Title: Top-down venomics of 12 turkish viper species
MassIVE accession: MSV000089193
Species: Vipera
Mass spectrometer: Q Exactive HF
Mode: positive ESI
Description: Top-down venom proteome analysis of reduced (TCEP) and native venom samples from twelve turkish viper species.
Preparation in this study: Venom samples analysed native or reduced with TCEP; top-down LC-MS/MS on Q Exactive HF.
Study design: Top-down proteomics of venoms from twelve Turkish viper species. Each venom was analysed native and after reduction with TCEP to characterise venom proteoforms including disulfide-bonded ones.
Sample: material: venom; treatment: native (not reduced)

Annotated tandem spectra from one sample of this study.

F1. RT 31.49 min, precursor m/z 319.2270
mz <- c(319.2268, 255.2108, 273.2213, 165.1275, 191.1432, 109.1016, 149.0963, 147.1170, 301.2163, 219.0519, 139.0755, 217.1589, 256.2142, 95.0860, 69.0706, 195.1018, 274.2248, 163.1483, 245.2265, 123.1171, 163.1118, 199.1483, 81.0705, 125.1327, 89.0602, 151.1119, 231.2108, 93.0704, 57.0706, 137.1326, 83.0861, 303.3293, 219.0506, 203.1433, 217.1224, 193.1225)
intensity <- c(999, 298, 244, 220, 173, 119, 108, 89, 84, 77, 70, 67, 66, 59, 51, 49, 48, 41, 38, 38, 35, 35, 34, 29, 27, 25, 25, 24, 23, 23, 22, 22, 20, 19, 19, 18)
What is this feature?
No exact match. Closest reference: 7-hydroxy-1,4a-dimethyl-9-oxo-7-propan-2-yl-2,3,4,4b,5,6,10,10a-octahydrophenanthrene-1-carboxylic acid, CC(C)C1(O)C=C2C(=O)CC3C(C)(C(=O)O)CCCC3(C)C2CC1 ([M+H-H2O]+ 317.2111), shifted by +2.0157 (+H2). Ion formula C20H31O3+. Treat the relationship as a lead only.
Assigned peaks: 319.2268 C20H31O3+ precursor; 301.2163 C20H29O2+ (H2O lost); 273.2213 C19H29O+ (CH2O2 lost); 255.2108 C19H27+ (CH2O2 + H2O lost); 245.2265 C18H29+ (C2H2O3 lost); 231.2108 C17H27+ (C3H4O3 lost); 217.1589 C15H21O+; 203.1433 C14H19O+; 199.1483 C15H19+; 191.1432 C13H19O+; 165.1275 C11H17O+; 163.1483 C12H19+; 163.1118 C11H15O+; 151.1119 C10H15O+; 149.0963 C10H13O+; 147.1170 C11H15+; 139.0755 C8H11O2+; 137.1326 C10H17+; 125.1327 C9H17+; 123.1171 C9H15+; 109.1016 C8H13+; 95.0860 C7H11+; 93.0704 C7H9+; 83.0861 C6H11+; 81.0705 C6H9+

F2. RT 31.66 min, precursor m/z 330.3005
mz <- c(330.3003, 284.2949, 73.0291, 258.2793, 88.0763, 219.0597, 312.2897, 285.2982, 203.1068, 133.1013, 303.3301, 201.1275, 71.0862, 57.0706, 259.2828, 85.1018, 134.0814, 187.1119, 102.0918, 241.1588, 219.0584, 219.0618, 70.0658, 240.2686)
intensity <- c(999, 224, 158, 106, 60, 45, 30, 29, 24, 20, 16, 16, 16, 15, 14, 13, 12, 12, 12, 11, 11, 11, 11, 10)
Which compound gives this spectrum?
Composition C19H40NO3+; not identified further.
Assigned peaks: 330.3003 C19H40NO3+ precursor; 312.2897 C19H38NO2+ (H2O lost); 284.2949 C18H38NO+ (CH2O2 lost); 258.2793 C16H36NO+ (C3H4O2 lost); 240.2686 C16H34N+ (C3H6O3 lost); 134.0814 C5H12NO3+; 133.1013 C10H13+; 102.0918 C5H12NO+; 88.0763 C4H10NO+; 85.1018 C6H13+; 73.0291 C3H5O2+; 71.0862 C5H11+; 70.0658 C4H8N+; 57.0706 C4H9+

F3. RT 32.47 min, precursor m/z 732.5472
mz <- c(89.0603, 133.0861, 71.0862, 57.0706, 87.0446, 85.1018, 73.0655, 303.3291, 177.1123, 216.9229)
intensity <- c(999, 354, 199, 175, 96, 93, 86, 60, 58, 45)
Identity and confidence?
C36H78NO13+; most likely C36H74O13 as [M+NH4]+. No structure assigned. Likely class: Organooxygen compounds.
Chance of each structure for C36H74O13 [M+NH4]+: CCCCCCCCCCCCOCCOCCOCCOCCOCCOCCOCCOCCOCCOCCOCCOCCO: 55%; not listed: 45%
Assigned peaks: 177.1123 C8H17O4+; 133.0861 C6H13O3+; 89.0603 C4H9O2+; 87.0446 C4H7O2+; 85.1018 C6H13+; 73.0655 C4H9O+; 71.0862 C5H11+; 57.0706 C4H9+

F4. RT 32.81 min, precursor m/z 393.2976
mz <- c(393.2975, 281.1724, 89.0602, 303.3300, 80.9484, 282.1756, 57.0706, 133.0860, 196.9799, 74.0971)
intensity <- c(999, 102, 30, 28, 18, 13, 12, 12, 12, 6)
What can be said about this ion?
C22H42NaO4+; most likely C22H42O4 as [M+Na]+. No structure assigned.
Chance of each structure for C22H42O4 [M+Na]+: Dioctyl adipate, CCCCCCCCOC(=O)CCCCC(=O)OCCCCCCCC: 27%; Di(2-ethylhexyl) adipate, CCCCC(CC)COC(=O)CCCCC(=O)OCC(CC)CCCC: 12%; 7-ethyl-5-(2-ethylhexoxycarbonyl)undecanoic acid, CCCCC(CC)COC(=O)C(CCCC(=O)O)CC(CC)CCCC: 6%; not listed: 55%
Assigned peaks: 393.2975 C22H42NaO4+ precursor; 281.1724 C14H26NaO4+; 57.0706 C4H9+

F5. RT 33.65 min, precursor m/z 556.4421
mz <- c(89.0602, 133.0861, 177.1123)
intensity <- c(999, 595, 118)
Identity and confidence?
C28H62NO9+; most likely C28H58O9 as [M+NH4]+. No structure assigned. Likely class: Organooxygen compounds.
Chance of each structure for C28H58O9 [M+NH4]+: Octaethylene glycol monododecyl ether, CCCCCCCCCCCCOCCOCCOCCOCCOCCOCCOCCOCCO: 62%; not listed: 38%
Assigned peaks: 177.1123 C8H17O4+; 133.0861 C6H13O3+; 89.0602 C4H9O2+

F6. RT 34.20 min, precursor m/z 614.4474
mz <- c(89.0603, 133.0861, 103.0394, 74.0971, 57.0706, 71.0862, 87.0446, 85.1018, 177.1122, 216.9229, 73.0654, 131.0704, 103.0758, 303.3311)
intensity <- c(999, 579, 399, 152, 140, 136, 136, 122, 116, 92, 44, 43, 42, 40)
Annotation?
C30H64NO11+; most likely C30H60O11 as [M+NH4]+. No structure assigned. Likely class: Carboxylic acids and derivatives.
Chance of each structure for C30H60O11 [M+NH4]+: CCCCCCCCCCCCOCCOCCOCCOCCOCCOCCOCCOCCOCC(=O)O: 10%; CCCCCCCCOCCOCCOCCOCCOCCOCCOCCOCCOCC(=O)OC(C)(C)C: 8%; not listed: 82%
Assigned peaks: 177.1122 C8H17O4+; 133.0861 C6H13O3+; 131.0704 C6H11O3+; 103.0758 C5H11O2+; 103.0394 C4H7O3+; 89.0603 C4H9O2+; 87.0446 C4H7O2+; 85.1018 C6H13+; 73.0654 C4H9O+; 71.0862 C5H11+; 57.0706 C4H9+

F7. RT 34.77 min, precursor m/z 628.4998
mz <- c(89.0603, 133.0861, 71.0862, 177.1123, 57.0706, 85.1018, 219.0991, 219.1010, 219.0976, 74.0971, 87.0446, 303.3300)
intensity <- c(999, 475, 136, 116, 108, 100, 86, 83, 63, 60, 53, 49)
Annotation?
Composition C32H70NO10+; not identified further. Likely class: Organooxygen compounds.
Assigned peaks: 177.1123 C8H17O4+; 133.0861 C6H13O3+; 89.0603 C4H9O2+; 87.0446 C4H7O2+; 85.1018 C6H13+; 71.0862 C5H11+; 57.0706 C4H9+

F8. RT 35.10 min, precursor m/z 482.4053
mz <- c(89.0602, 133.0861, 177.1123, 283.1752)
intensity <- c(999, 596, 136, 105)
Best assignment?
C25H56NO7+; most likely C25H52O7 as [M+NH4]+. No structure assigned.
Chance of each structure for C25H52O7 [M+NH4]+: CCCCCCCCCCCCCOCCOCCOCCOCCOCCOCCO: 28%; CCCCCCCCCCCC(C)OCCOCCOCCOCCOCCOCCO (in silico): 6%; not listed: 66%
Assigned peaks: 283.1752 C12H27O7+

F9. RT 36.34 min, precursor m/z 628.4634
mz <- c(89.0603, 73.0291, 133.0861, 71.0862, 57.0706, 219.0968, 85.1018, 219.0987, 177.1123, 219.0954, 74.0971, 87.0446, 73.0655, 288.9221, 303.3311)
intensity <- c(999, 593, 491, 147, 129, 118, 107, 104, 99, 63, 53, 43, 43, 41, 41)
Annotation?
C31H66NO11+; most likely C31H62O11 as [M+NH4]+. No structure assigned.
Assigned peaks: 177.1123 C8H17O4+; 133.0861 C6H13O3+; 89.0603 C4H9O2+; 87.0446 C4H7O2+; 85.1018 C6H13+; 73.0655 C4H9O+; 73.0291 C3H5O2+; 71.0862 C5H11+; 57.0706 C4H9+
